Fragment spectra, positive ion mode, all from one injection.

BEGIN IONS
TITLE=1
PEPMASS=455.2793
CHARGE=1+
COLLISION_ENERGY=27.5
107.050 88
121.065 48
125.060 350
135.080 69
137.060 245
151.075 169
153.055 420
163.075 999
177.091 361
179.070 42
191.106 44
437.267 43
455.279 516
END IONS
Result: Ion formula C28H39O5+; adduct and structure open. Confidence 0.99.
Assigned peaks: 455.279 = precursor; 191.106 = C12H15O2+; 179.070 = C10H11O3+; 177.091 = C11H13O2+; 163.075 = C10H11O2+; 153.055 = C8H9O3+; 151.075 = C9H11O2+; 137.060 = C8H9O2+; 135.080 = C9H11O+; 125.060 = C7H9O2+; 121.065 = C8H9O+; 107.050 = C7H7O+

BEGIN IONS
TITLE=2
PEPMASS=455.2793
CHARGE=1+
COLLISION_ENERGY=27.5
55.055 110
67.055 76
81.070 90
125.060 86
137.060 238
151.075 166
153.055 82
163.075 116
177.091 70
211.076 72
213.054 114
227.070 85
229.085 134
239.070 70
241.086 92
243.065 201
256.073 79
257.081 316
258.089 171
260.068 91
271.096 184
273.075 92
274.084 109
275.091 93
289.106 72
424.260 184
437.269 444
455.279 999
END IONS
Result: Ion formula C28H39O5+; adduct and structure open. Confidence 0.98.
Assigned peaks: 455.279 = precursor; 437.269 = C28H37O4+ (loss of H2O); 424.260 = C27H36O4+•; 289.106 = C16H17O5+; 275.091 = C15H15O5+; 274.084 = C15H14O5+•; 273.075 = C15H13O5+; 271.096 = C16H15O4+; 260.068 = C14H12O5+•; 258.089 = C15H14O4+•; 257.081 = C15H13O4+; 256.073 = C15H12O4+•; 243.065 = C14H11O4+; 241.086 = C15H13O3+; 239.070 = C15H11O3+; 229.085 = C14H13O3+; 227.070 = C14H11O3+; 213.054 = C13H9O3+; 211.076 = C14H11O2+; 177.091 = C11H13O2+; 163.075 = C10H11O2+; 153.055 = C8H9O3+; 151.075 = C9H11O2+; 137.060 = C8H9O2+; 125.060 = C7H9O2+; 81.070 = C6H9+; 67.055 = C5H7+; 55.055 = C4H7+

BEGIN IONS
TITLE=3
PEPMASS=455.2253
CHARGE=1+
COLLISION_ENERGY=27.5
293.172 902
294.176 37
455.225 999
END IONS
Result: C21H36NaO9+; most likely C21H36O9 as [M+Na]+. No structure assigned. Confidence 0.99.
Ranked candidates for C21H36O9 [M+Na]+: Glucosyl (2E,6E,10x)-10,11-dihydroxy-2,6-farnesadienoate, CC(=CC(=O)OC1OC(CO)C(O)C(O)C1O)CCC=C(C)CCC(O)C(C)(C)O, p=13%; not listed, p=87%
Assigned peaks: 455.225 = precursor; 293.172 = C15H26NaO4+

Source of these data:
Source given for the study: Ardisia japonica
Mass spectrometer: Q Exactive
Project: Reference metabolome of Ardisia japonica, several tissues, redundant spectra removed
